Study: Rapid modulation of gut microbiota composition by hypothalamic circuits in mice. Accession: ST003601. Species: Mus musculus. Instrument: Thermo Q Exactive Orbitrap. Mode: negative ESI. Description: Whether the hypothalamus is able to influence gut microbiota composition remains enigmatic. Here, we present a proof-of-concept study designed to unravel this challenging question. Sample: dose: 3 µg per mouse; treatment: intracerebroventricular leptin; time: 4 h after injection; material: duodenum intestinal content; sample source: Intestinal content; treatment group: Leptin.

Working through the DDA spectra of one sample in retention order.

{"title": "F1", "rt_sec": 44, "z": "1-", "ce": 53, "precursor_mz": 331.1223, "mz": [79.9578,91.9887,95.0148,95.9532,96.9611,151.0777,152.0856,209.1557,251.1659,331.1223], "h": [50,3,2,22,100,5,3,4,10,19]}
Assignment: Ion C15H23O6S-, likely [M-H]- of C15H24O6S; structure open.
Peak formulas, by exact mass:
  96.9611 HO4S-
  251.1659 C15H23O3- (loss of SO3)
  331.1223 C15H23O6S- precursor

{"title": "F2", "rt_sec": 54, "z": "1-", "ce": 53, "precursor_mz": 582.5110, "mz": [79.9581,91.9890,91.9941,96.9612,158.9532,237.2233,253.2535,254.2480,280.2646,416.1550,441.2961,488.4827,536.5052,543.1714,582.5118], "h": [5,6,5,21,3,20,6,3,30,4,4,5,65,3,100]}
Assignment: Composition C35H68NO5-; not identified further. Likely class: Sphingolipids.
Peak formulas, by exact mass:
  237.2233 C16H29O-
  253.2535 C17H33O-
  280.2646 C18H34NO-
  536.5052 C34H66NO3- (loss of CH2O2)
  582.5118 C35H68NO5- precursor

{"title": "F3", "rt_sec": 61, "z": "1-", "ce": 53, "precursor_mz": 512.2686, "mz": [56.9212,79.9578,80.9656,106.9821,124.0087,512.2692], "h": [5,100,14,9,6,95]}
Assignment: Ion C26H42NO7S-, likely [M-H]- of C26H43NO7S; structure open. Likely class: Steroids and steroid derivatives.
Peak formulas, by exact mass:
  80.9656 HO3S-
  512.2692 C26H42NO7S- precursor
Structure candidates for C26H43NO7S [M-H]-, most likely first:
  CC(C=CC(=O)NCCS(=O)(=O)O)C1CCC2C3C(O)C(O)C4CC(O)CCC4(C)C3CCC12C: 0.09
  CC(CCC(=O)NCCS(=O)(=O)O)C1CCC2C3C(O)C=C4CC(O)CCC4(C)C3CC(O)C12C (in silico): 0.04
  something else: 0.87

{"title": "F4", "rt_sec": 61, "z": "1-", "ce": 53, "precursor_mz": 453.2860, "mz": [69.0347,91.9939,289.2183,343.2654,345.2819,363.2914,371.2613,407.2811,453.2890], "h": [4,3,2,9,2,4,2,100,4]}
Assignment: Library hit: cholic acid; C24H40O5; [M+HCOO]-; CC(CCC(=O)O)C1CCC2C3C(O)CC4CC(O)CCC4(C)C3CC(O)C12C. Belongs to Lipids and lipid-like molecules / Steroids and steroid derivatives.
Peak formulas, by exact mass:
  69.0347 C4H5O-
  289.2183 C19H29O2-
  343.2654 C23H35O2-
  363.2914 C23H39O3- from *CCC(C)C1CCC2C3C(O)CC4CC(O)CCC4(C)C3CC(O)C12C
  407.2811 C24H39O5- (loss of CH2O2)
  453.2890 C25H41O7- precursor

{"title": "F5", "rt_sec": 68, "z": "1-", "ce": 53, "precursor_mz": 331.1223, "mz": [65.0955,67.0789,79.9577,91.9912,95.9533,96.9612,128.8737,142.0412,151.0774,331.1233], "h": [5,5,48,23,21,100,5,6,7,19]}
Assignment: Ion C15H23O6S-, likely [M-H]- of C15H24O6S; structure open.
Peak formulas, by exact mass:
  96.9612 HO4S-
  151.0774 C9H11O2-
  331.1233 C15H23O6S- precursor

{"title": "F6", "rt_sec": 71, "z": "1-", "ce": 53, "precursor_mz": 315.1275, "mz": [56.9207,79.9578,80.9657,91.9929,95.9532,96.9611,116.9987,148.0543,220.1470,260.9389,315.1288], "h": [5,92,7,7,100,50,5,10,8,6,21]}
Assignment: Ion C15H23O5S-, likely [M-H]- of C15H24O5S; structure open.
Peak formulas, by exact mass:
  80.9657 HO3S-
  96.9611 HO4S-
  315.1288 C15H23O5S- precursor

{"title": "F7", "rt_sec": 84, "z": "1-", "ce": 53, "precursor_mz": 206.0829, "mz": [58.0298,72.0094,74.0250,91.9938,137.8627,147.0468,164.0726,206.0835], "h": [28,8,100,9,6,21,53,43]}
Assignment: Composition C11H12NO3-; not identified further. Likely class: Carboxylic acids and derivatives.
Peak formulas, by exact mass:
  58.0298 C2H4NO-
  72.0094 C2H2NO2-
  74.0250 C2H4NO2-
  164.0726 C9H10NO2- (loss of C2H2O)
  206.0835 C11H12NO3- precursor

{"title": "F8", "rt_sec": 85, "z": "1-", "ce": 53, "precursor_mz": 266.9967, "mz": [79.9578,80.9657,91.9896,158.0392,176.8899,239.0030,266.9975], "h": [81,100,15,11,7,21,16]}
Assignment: Ion C11H7O6S-, likely [M-H]- of C11H8O6S; structure open. Likely class: Naphthalenes.
Peak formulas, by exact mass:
  80.9657 HO3S-
  239.0030 C10H7O5S- (loss of CO)
  266.9975 C11H7O6S- precursor

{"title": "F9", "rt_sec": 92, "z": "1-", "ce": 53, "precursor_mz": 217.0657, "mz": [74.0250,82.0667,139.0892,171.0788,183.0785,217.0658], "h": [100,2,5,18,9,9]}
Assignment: Ion C8H13N2O3S-, likely [M-H]- of C8H14N2O3S; structure open. Likely class: Carboxylic acids and derivatives.
Peak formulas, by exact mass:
  74.0250 C2H4NO2-
  183.0785 C8H11N2O3- (loss of H2S)
  217.0658 C8H13N2O3S- precursor
Structure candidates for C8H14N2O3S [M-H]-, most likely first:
  CC1(C)SCNC1C(=O)NCC(=O)O (in silico): 0.15
  something else: 0.85

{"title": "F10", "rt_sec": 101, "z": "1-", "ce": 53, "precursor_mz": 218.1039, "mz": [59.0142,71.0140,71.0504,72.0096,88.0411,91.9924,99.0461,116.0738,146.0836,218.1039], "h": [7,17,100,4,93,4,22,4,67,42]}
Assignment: C9H17NO5, seen as [M-H]-. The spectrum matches pantothenic acid, CC(C)(CO)C(O)C(=O)NCCC(=O)O (MSI level 2). Stereochemistry is not determined. (Organic oxygen compounds / Organooxygen compounds).
Peak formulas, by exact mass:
  59.0142 C2H3O2- acetate or sugar cross-ring ion
  71.0140 C3H3O2-
  71.0504 C4H7O- from *C(C)(C)CO
  72.0096 C2H2NO2-
  88.0411 C3H6NO2-
  99.0461 C5H7O2-
  218.1039 C9H16NO5- precursor

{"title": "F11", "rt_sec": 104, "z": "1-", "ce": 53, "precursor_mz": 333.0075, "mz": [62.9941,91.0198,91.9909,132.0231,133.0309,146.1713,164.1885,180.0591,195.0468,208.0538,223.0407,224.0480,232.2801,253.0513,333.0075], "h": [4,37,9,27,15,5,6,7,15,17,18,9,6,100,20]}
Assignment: Ion C15H9O7S-, likely [M-H]- of C15H10O7S; structure open. Likely class: Isoflavonoids.
Peak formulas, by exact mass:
  208.0538 C14H8O2-•
  253.0513 C15H9O4- (loss of SO3)
  333.0075 C15H9O7S- precursor
Structure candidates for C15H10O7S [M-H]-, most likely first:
  [3-(4-hydroxyphenyl)-4-oxochromen-7-yl] hydrogen sulfate, O=c1c(-c2ccc(O)cc2)coc2cc(OS(=O)(=O)O)ccc12: 0.06
  Daidzein 4'-sulfate, O=c1c(-c2ccc(OS(=O)(=O)O)cc2)coc2cc(O)ccc12: 0.06
  something else: 0.88

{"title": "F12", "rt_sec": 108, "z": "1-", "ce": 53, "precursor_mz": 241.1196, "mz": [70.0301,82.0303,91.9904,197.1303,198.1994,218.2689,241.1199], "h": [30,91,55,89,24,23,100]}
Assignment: Ion C11H17N2O4-, likely [M-H]- of C11H18N2O4; structure open.
Peak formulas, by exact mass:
  70.0301 C3H4NO-
  82.0303 C4H4NO-
  197.1303 C10H17N2O2- (loss of CO2)
  241.1199 C11H17N2O4- precursor
Structure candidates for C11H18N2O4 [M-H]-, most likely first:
  Pyroglutamylleucine, CC(C)CC(NC(=O)C1CCC(=O)N1)C(=O)O: 0.11
  something else: 0.89

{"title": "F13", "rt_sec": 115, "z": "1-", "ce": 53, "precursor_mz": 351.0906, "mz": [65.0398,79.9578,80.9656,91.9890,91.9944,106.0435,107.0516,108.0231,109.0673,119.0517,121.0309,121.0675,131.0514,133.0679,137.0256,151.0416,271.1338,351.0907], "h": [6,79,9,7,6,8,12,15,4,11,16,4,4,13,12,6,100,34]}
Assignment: Ion C17H19O6S-, likely [M-H]- of C17H20O6S; structure open.
Peak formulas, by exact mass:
  65.0398 C5H5-
  80.9656 HO3S-
  271.1338 C17H19O3- (loss of SO3)
  351.0907 C17H19O6S- precursor

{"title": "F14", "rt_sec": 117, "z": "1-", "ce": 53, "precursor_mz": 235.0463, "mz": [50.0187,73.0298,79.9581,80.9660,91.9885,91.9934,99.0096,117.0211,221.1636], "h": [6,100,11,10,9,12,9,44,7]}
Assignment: Composition C8H11O8-; not identified further.
Peak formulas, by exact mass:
  73.0298 C3H5O2-
  99.0096 C4H3O3-

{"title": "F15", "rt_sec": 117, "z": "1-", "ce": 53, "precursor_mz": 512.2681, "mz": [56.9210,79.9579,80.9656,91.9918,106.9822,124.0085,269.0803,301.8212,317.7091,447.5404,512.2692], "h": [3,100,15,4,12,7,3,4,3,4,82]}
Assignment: Ion C26H42NO7S-, likely [M-H]- of C26H43NO7S; structure open. Likely class: Steroids and steroid derivatives.
Peak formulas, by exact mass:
  80.9656 HO3S-
  124.0085 C2H6NO3S-
  512.2692 C26H42NO7S- precursor
Structure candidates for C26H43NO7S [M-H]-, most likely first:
  CC(C=CC(=O)NCCS(=O)(=O)O)C1CCC2C3C(O)C(O)C4CC(O)CCC4(C)C3CCC12C: 0.09
  CC(CCC(=O)NCCS(=O)(=O)O)C1CCC2C3C(O)C=C4CC(O)CCC4(C)C3CC(O)C12C (in silico): 0.04
  something else: 0.87

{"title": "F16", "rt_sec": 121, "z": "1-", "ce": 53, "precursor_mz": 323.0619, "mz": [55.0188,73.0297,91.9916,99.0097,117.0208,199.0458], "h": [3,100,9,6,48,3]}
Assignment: Composition C11H15O11-; not identified further. This ion alone may not settle the call.
Peak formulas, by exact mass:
  73.0297 C3H5O2-
  99.0097 C4H3O3-

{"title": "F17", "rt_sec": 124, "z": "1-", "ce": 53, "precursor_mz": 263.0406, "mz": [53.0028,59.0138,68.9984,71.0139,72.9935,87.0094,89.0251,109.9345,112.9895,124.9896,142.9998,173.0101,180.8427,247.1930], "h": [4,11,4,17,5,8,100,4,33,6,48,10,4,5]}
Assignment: Composition C9H11O9-; not identified further.
Peak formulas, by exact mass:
  53.0028 C3HO-
  59.0138 C2H3O2-
  71.0139 C3H3O2-
  72.9935 C2HO3-
  87.0094 C3H3O3-
  89.0251 C3H5O3-
  173.0101 C6H5O6- (loss of C3H6O3)
Structure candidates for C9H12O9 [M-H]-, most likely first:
  CC(O)C(=O)OC(O)(CO)C1OC(=O)C(O)=C1O: 0.07
  CC(O)C(=O)OC1(CO)OC(=O)C(CO)OC1=O: 0.07
  something else: 0.86

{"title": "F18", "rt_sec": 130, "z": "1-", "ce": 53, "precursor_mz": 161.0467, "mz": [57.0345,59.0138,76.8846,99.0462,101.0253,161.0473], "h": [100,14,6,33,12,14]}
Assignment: Composition C6H9O5-; not identified further.
Peak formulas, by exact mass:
  57.0345 C3H5O-
  59.0138 C2H3O2-
  99.0462 C5H7O2- (loss of CH2O3)
  101.0253 C4H5O3- (loss of C2H4O2)
  161.0473 C6H9O5- precursor

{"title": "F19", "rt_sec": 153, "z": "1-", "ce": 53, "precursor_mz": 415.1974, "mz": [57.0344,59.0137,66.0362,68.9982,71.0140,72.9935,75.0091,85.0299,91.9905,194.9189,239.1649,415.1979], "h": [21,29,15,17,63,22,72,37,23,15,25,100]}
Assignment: Ion C20H31O9-, likely [M-H]- of C20H32O9; structure open.
Peak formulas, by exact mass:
  57.0344 C3H5O-
  59.0137 C2H3O2-
  68.9982 C3HO2-
  71.0140 C3H3O2-
  72.9935 C2HO3-
  75.0091 C2H3O3-
  85.0299 C4H5O2-
  239.1649 C14H23O3-
  415.1979 C20H31O9- precursor

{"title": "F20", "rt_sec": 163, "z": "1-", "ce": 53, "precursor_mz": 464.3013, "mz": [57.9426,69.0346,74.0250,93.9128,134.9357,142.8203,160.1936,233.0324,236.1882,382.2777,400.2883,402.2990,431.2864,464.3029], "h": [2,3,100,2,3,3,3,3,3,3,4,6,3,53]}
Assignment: [M-H]- of glycocholic acid (C26H43NO6); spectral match. CC(CCC(=O)NCC(=O)O)C1CCC2C3C(O)CC4CC(O)CCC4(C)C3CC(O)C12C Isomers are not excluded. Class: Lipids and lipid-like molecules / Steroids and steroid derivatives.
Peak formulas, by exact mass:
  69.0346 C4H5O-
  74.0250 C2H4NO2- glycinate
  464.3029 C26H42NO6- precursor

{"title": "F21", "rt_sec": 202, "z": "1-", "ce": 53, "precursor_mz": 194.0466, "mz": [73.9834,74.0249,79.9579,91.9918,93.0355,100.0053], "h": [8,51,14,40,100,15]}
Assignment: Best structure, with high confidence: 4-Hydroxyhippuric acid, O=C(O)CNC(=O)c1ccc(O)cc1 (C9H9NO4, [M-H]-). Likely class: Carboxylic acids and derivatives.
Peak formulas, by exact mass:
  74.0249 C2H4NO2- glycinate
  93.0355 C6H5O- from *c1ccc(O)cc1
Structure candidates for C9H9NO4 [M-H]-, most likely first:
  4-Hydroxyhippuric acid, O=C(O)CNC(=O)c1ccc(O)cc1: 0.93
  something else: 0.07

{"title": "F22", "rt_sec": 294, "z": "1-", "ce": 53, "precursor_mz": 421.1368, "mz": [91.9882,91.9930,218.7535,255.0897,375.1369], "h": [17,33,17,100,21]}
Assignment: Composition C18H21N4O8-; not identified further. Likely class: Pteridines and derivatives.
Peak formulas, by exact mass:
  255.0897 C13H11N4O2-

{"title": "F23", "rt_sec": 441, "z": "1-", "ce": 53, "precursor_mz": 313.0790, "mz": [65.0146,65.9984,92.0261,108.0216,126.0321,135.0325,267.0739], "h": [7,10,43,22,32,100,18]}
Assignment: Composition C11H13N4O7-; not identified further. Likely class: Purine nucleosides.
Peak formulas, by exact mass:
  65.0146 C3HN2-
  65.9984 C3NO-
  92.0261 C4H2N3-
  108.0216 C6H4O2-•
  126.0321 C6H6O3-•
  135.0325 C7H5NO2-•
  267.0739 C10H11N4O5- (loss of CH2O2)

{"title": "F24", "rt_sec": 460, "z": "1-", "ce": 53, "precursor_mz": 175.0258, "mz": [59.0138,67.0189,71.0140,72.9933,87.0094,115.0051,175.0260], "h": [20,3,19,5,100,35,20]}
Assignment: Composition C6H7O6-; not identified further.
Peak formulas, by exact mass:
  59.0138 C2H3O2-
  71.0140 C3H3O2-
  72.9933 C2HO3-
  87.0094 C3H3O3- (loss of C3H4O3)
  175.0260 C6H7O6- precursor

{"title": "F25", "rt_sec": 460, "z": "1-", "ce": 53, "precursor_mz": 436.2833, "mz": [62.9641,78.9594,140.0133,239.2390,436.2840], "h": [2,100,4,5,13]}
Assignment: Ion C21H43NO6P-, likely [M-H]- of C21H44NO6P; structure open.
Peak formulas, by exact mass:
  78.9594 O3P-
  239.2390 C16H31O-
  436.2840 C21H43NO6P- precursor

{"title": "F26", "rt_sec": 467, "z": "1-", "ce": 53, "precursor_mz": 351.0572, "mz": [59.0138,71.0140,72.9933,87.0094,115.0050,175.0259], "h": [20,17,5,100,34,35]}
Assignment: Composition C12H15O12-; not identified further.
Peak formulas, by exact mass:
  59.0138 C2H3O2-
  71.0140 C3H3O2-
  72.9933 C2HO3-
  87.0094 C3H3O3-
  175.0259 C6H7O6-

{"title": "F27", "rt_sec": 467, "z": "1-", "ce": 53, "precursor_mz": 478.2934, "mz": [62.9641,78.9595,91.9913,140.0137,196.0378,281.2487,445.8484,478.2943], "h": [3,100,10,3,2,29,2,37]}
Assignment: LPE 18:1, C23H46NO7P, [M-H]-; lysophosphatidylethanolamine by its class-specific fragments. Double-bond position and branching are not determined.
Peak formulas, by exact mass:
  78.9595 O3P-
  281.2487 C18H33O2-
  478.2943 C23H45NO7P- precursor

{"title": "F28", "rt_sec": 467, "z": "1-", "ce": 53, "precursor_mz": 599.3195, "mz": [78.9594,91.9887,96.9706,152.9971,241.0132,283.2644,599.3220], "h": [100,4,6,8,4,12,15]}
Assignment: [M-H]- of LPI 18:0, C27H53O12P (rule-based lipid annotation).
Peak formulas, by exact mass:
  78.9594 O3P-
  96.9706 H2O4P-
  283.2644 C18H35O2-
  599.3220 C27H52O12P- precursor

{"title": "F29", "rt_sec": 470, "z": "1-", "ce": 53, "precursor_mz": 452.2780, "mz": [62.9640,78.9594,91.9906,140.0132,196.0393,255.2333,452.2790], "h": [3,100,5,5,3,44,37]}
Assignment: lysophosphatidylethanolamine; LPE 16:0; C21H44NO7P; [M-H]-.
Peak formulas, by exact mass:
  78.9594 O3P-
  255.2333 C16H31O2-
  452.2790 C21H43NO7P- precursor
